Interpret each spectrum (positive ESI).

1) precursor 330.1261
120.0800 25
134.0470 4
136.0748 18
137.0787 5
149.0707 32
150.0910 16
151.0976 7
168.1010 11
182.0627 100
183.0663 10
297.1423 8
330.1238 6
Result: C17H19N3O2S, seen as [M+H]+. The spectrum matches Ufiprazole, c1(OC)ccc2[nH]c(SCc3ncc(C)c(OC)c3C)nc2c1 (MSI level 2). Eluted at 3.7 min.
Assigned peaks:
  m/z 120.0800 C8H10N+
  m/z 136.0748 C8H10NO+ (*c1ncc(C)c(OC)c1C)
  m/z 149.0707 C8H9N2O+ (*c1nc2cc(OC)ccc2[nH]1)
  m/z 150.0910 C9H12NO+ (*Cc1ncc(C)c(OC)c1C)
  m/z 168.1010 C9H14NO2+
  m/z 182.0627 C9H12NOS+ (*SCc1ncc(C)c(OC)c1C)
  m/z 330.1238 C17H20N3O2S+ (precursor)

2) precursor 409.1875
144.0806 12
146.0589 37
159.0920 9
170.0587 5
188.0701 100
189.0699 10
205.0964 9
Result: Composition C22H25N4O4+; not identified further. Class: Indoles and derivatives. Eluted at 0.9 min.
Structure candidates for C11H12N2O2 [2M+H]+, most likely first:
  Tryptophan, NC(Cc1c[nH]c2ccccc12)C(=O)O (30%)
  other (70%)
Assigned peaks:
  m/z 144.0806 C10H10N+
  m/z 146.0589 C9H8NO+
  m/z 170.0587 C11H8NO+
  m/z 188.0701 C11H10NO2+
  m/z 189.0699 C15H9+
  m/z 205.0964 C11H13N2O2+

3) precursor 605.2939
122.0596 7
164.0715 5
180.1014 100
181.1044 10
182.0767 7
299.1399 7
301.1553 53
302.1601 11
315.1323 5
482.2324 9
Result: Likely formula C33H40N4O7 ([M+H]+, ion C33H41N4O7+). Class: Tetrapyrroles and derivatives. Eluted at 4.4 min.
Assigned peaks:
  m/z 122.0596 C7H8NO+
  m/z 180.1014 C10H14NO2+
  m/z 182.0767 C4H12N3O5+
  m/z 301.1553 C20H19N3+•
  m/z 315.1323 C17H19N2O4+
  m/z 482.2324 C31H32NO4+

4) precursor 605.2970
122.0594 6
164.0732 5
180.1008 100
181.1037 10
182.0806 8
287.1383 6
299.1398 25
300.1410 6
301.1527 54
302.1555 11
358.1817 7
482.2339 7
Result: Likely formula C33H40N4O7 ([M+H]+, ion C33H41N4O7+). Class: Tetrapyrroles and derivatives. Eluted at 4.4 min.
Assigned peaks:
  m/z 122.0594 C7H8NO+
  m/z 180.1008 C10H14NO2+
  m/z 182.0806 C9H12NO3+
  m/z 287.1383 C16H19N2O3+
  m/z 299.1398 C20H17N3+•
  m/z 301.1527 C17H21N2O3+

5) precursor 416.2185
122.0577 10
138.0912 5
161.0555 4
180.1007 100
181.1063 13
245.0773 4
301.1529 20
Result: Unknown. Eluted at 3.4 min.

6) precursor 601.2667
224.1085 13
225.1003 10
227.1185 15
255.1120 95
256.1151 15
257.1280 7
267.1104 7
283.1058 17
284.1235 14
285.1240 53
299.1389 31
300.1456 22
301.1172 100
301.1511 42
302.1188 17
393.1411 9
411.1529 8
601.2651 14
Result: Likely formula C33H36N4O7 ([M+H]+, ion C33H37N4O7+). Class: Tetrapyrroles and derivatives. Eluted at 3.8 min.
Assigned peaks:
  m/z 225.1003 C14H13N2O+
  m/z 255.1120 C15H15N2O2+
  m/z 257.1280 C15H17N2O2+
  m/z 267.1104 C16H15N2O2+
  m/z 283.1058 C16H15N2O3+
  m/z 284.1235 C12H18N3O5+
  m/z 285.1240 C19H15N3+•
  m/z 299.1389 C17H19N2O3+
  m/z 300.1456 C17H20N2O3+•
  m/z 301.1172 C16H17N2O4+
  m/z 301.1511 C14H23NO6+•
  m/z 393.1411 C22H21N2O5+
  m/z 411.1529 C22H23N2O6+
  m/z 601.2651 C33H37N4O7+ (precursor)

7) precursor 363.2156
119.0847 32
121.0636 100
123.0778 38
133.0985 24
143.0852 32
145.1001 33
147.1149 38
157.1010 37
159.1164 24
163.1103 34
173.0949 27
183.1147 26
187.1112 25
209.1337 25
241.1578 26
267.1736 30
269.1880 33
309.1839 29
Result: Hydrocortisone, C21H30O5, [M+H]+, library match (level 2). SMILES CC12CCC(=O)C=C1CCC1C2C(O)CC2(C)C1CCC2(O)C(=O)CO. Class: Steroids and steroid derivatives. Eluted at 4.1 min.
Assigned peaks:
  m/z 119.0847 C9H11+
  m/z 121.0636 C8H9O+
  m/z 143.0852 C11H11+
  m/z 145.1001 C11H13+
  m/z 157.1010 C12H13+
  m/z 159.1164 C12H15+
  m/z 163.1103 C11H15O+
  m/z 173.0949 C12H13O+
  m/z 187.1112 C13H15O+
  m/z 241.1578 C17H21O+
  m/z 267.1736 C19H23O+ loss of C2H8O4
  m/z 269.1880 C19H25O+ loss of C2H6O4
  m/z 309.1839 C21H25O2+ loss of 3 H2O

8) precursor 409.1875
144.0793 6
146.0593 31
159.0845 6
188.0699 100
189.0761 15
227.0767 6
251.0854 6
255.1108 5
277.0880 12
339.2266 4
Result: Composition C22H25N4O4+; not identified further. Class: Indoles and derivatives. Eluted at 0.9 min.
Structure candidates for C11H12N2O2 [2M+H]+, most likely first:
  Tryptophan, NC(Cc1c[nH]c2ccccc12)C(=O)O (30%)
  other (70%)
Assigned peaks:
  m/z 144.0793 C10H10N+
  m/z 146.0593 C9H8NO+
  m/z 188.0699 C11H10NO2+
  m/z 227.0767 C8H11N4O4+
  m/z 251.0854 C20H11+
  m/z 255.1108 C15H15N2O2+
  m/z 277.0880 C21H11N+•

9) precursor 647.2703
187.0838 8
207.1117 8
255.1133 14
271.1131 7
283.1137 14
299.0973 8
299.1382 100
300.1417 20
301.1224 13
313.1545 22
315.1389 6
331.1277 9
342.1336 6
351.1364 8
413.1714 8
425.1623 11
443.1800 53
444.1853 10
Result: Not annotated. Eluted at 5.4 min.

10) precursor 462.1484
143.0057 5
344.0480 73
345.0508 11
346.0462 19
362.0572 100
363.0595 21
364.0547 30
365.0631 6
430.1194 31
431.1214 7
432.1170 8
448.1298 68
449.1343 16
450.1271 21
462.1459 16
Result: Likely formula C24H25ClFNO5 ([M+H]+, ion C24H26ClFNO5+). Class: Quinolines and derivatives. Eluted at 5.7 min.
Structure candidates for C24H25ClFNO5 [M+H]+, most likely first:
  COC(=O)c1cn(C(CO)C(C)C)c2cc(OC)c(Cc3cccc(Cl)c3F)cc2c1=O (18%)
  other (82%)
Assigned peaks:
  m/z 143.0057 C7H5ClF+
  m/z 344.0480 C18H12ClFNO3+
  m/z 346.0462 C17H13ClNO5+
  m/z 362.0572 C18H14ClFNO4+
  m/z 430.1194 C23H22ClFNO4+ loss of CH4O
  m/z 448.1298 C23H24ClFNO5+ loss of CH2
  m/z 462.1459 C24H26ClFNO5+ (precursor)

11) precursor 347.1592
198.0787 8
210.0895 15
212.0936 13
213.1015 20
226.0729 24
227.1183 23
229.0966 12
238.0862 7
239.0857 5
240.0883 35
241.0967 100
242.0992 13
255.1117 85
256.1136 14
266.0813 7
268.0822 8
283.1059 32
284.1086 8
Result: Likely formula C18H22N2O5 ([M+H]+, ion C18H23N2O5+). Eluted at 4.3 min.
Assigned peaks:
  m/z 210.0895 C14H12NO+
  m/z 212.0936 C13H12N2O+•
  m/z 213.1015 C13H13N2O+
  m/z 226.0729 C13H10N2O2+•
  m/z 229.0966 C13H13N2O2+
  m/z 238.0862 C15H12NO2+
  m/z 240.0883 C14H12N2O2+•
  m/z 241.0967 C14H13N2O2+
  m/z 255.1117 C15H15N2O2+ loss of C3H8O3
  m/z 283.1059 C16H15N2O3+ loss of C2H8O2

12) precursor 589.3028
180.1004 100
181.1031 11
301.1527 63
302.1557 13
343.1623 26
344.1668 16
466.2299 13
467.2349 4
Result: Likely formula C33H40N4O6 ([M+H]+, ion C33H41N4O6+). Class: Tetrapyrroles and derivatives. Eluted at 5.3 min.
Structure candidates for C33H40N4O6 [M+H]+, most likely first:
  C=CC1=C(C)C(Cc2[nH]c(Cc3[nH]c(CC4NC(=O)C(C)=C4C=C)c(C)c3CCC(=O)O)c(CCC(=O)O)c2C)NC1=O (40%)
  C=CC1=C(C)C(Cc2[nH]c(Cc3[nH]c(CC4NC(=O)C(C=C)=C4C)c(C)c3CCC(=O)O)c(CCC(=O)O)c2C)NC1=O (in silico) (3%)
  other (57%)
Assigned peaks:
  m/z 180.1004 C10H14NO2+
  m/z 301.1527 C17H21N2O3+
  m/z 343.1623 C19H23N2O4+
  m/z 344.1668 C14H24N4O6+•
  m/z 466.2299 C26H32N3O5+

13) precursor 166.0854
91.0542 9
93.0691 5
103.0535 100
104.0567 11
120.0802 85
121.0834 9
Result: Level 2: Phenylalanine | C9H11NO2 | [M+H]+ | c1cccc(CC(N)C(=O)O)c1. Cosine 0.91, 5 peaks. Eluted at 0.5 min.
Assigned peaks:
  m/z 91.0542 C7H7+ benzyl/tropylium
  m/z 93.0691 C7H9+ (*Cc1ccccc1)
  m/z 103.0535 C8H7+ loss of CH5NO2
  m/z 120.0802 C8H10N+ phenylalanine immonium

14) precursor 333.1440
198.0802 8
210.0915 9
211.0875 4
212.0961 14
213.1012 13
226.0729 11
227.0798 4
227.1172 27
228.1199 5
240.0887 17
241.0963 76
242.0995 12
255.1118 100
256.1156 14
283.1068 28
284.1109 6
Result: Likely formula C17H20N2O5 ([M+H]+, ion C17H21N2O5+). Eluted at 3.9 min.
Assigned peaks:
  m/z 213.1012 C13H13N2O+
  m/z 226.0729 C13H10N2O2+•
  m/z 227.0798 C13H11N2O2+
  m/z 227.1172 C14H15N2O+
  m/z 240.0887 C14H12N2O2+•
  m/z 241.0963 C14H13N2O2+ loss of C3H8O3
  m/z 255.1118 C15H15N2O2+ loss of C2H6O3
  m/z 283.1068 C16H15N2O3+ loss of CH6O2

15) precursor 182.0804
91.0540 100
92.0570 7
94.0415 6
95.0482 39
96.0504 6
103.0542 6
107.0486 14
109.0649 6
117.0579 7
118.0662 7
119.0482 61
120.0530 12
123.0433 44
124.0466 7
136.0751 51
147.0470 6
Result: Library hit: Tyrosine; C9H11NO3; [M+H]+; NC(Cc1ccc(O)cc1)C(=O)O. Class: Carboxylic acids and derivatives. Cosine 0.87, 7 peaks. Eluted at 0.4 min.
Assigned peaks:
  m/z 91.0540 C7H7+ benzyl/tropylium
  m/z 95.0482 C6H7O+ (*c1ccc(O)cc1)
  m/z 107.0486 C7H7O+ hydroxybenzyl
  m/z 119.0482 C8H7O+ loss of CH5NO2
  m/z 123.0433 C7H7O2+ loss of C2H5NO
  m/z 136.0751 C8H10NO+ tyrosine immonium

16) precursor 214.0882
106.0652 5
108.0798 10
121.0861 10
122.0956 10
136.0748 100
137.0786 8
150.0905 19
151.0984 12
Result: Likely formula C10H15NO2S ([M+H]+, ion C10H16NO2S+). Class: Pyridines and derivatives. Eluted at 0.7 min.
Structure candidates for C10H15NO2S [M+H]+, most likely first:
  4-methoxy-3,5-dimethyl-2-(methylsulfinylmethyl)pyridine, COc1c(C)cnc(CS(C)=O)c1C (36%)
  other (64%)
Assigned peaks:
  m/z 106.0652 C7H8N+
  m/z 108.0798 C7H10N+
  m/z 122.0956 C8H12N+ loss of C2H4O2S
  m/z 136.0748 C8H10NO+ loss of C2H6OS
  m/z 150.0905 C9H12NO+ loss of CH4OS
  m/z 151.0984 C9H13NO+•

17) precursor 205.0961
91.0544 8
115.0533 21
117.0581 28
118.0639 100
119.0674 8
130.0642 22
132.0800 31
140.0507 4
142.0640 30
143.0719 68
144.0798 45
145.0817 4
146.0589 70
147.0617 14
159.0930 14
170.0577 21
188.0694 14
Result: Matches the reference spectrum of Tryptophan. Formula C11H12N2O2, ion [M+H]+, structure NC(Cc1c[nH]c2ccccc12)C(=O)O. (Organoheterocyclic compounds > Indoles and derivatives). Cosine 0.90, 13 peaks. Eluted at 0.8 min.
Assigned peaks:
  m/z 91.0544 C7H7+
  m/z 115.0533 C9H7+ loss of C2H6N2O2
  m/z 118.0639 C8H8N+ (*c1c[nH]c2ccccc12)
  m/z 130.0642 C9H8N+ indolylmethyl (quinolinium)
  m/z 132.0800 C9H10N+ (*Cc1c[nH]c2ccccc12)
  m/z 142.0640 C10H8N+ loss of CH5NO2
  m/z 143.0719 C10H9N+•
  m/z 144.0798 C10H10N+ loss of CH3NO2
  m/z 146.0589 C9H8NO+ loss of C2H5NO
  m/z 188.0694 C11H10NO2+ loss of NH3

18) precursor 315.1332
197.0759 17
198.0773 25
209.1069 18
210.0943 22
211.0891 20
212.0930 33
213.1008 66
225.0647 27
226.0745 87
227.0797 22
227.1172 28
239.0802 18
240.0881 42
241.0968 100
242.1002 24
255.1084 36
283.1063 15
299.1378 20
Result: Likely formula C17H18N2O4 ([M+H]+, ion C17H19N2O4+). Eluted at 4.3 min.
Assigned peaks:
  m/z 198.0773 C12H10N2O+•
  m/z 209.1069 C14H13N2+
  m/z 212.0930 C13H12N2O+•
  m/z 213.1008 C13H13N2O+
  m/z 225.0647 C13H9N2O2+ loss of C4H10O2
  m/z 227.1172 C14H15N2O+ loss of C3H4O3
  m/z 239.0802 C14H11N2O2+ loss of C3H8O2
  m/z 240.0881 C14H12N2O2+•
  m/z 241.0968 C14H13N2O2+ loss of C3H6O2
  m/z 283.1063 C16H15N2O3+ loss of CH4O

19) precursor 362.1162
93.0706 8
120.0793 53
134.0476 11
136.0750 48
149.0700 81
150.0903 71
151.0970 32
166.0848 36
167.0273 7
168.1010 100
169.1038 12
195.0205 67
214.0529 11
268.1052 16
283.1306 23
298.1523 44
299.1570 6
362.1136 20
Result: Tentative: Omeprazole sulfone (C17H19N3O4S, [M+H]+), COc1ccc2[nH]c(S(=O)(=O)Cc3ncc(C)c(OC)c3C)nc2c1, or a close isomer. Eluted at 3.9 min.
Assigned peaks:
  m/z 120.0793 C8H10N+
  m/z 134.0476 C7H6N2O+•
  m/z 136.0750 C8H10NO+
  m/z 149.0700 C8H9N2O+
  m/z 150.0903 C9H12NO+
  m/z 166.0848 C9H12NO2+
  m/z 168.1010 C9H14NO2+
  m/z 195.0205 C8H7N2O2S+
  m/z 214.0529 C9H12NO3S+
  m/z 283.1306 C16H17N3O2+•
  m/z 298.1523 C17H20N3O2+ loss of O2S
  m/z 362.1136 C17H20N3O4S+ (precursor)

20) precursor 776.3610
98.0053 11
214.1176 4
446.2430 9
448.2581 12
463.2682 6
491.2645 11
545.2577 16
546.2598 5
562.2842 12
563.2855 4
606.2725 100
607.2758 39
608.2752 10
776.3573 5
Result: Best structure, with high confidence: Cobicistat, CC(C)c1nc(CN(C)C(=O)NC(CCN2CCOCC2)C(=O)NC(CCC(Cc2ccccc2)NC(=O)OCc2cncs2)Cc2ccccc2)cs1 (C40H53N7O5S2, [M+H]+). Class: Carboxylic acids and derivatives. Eluted at 5.3 min.
Structure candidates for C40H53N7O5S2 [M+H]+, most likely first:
  Cobicistat, CC(C)c1nc(CN(C)C(=O)NC(CCN2CCOCC2)C(=O)NC(CCC(Cc2ccccc2)NC(=O)OCc2cncs2)Cc2ccccc2)cs1 (93%)
  other (7%)
Assigned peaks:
  m/z 98.0053 C4H4NS+ (*Cc1cncs1)
  m/z 214.1176 C9H16N3O3+
  m/z 776.3573 C40H54N7O5S2+ (precursor)

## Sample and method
Source: Homo sapiens
Mass spectrometer: maXis
Sample: material: plasma
Title: S aureus infection biomarkers
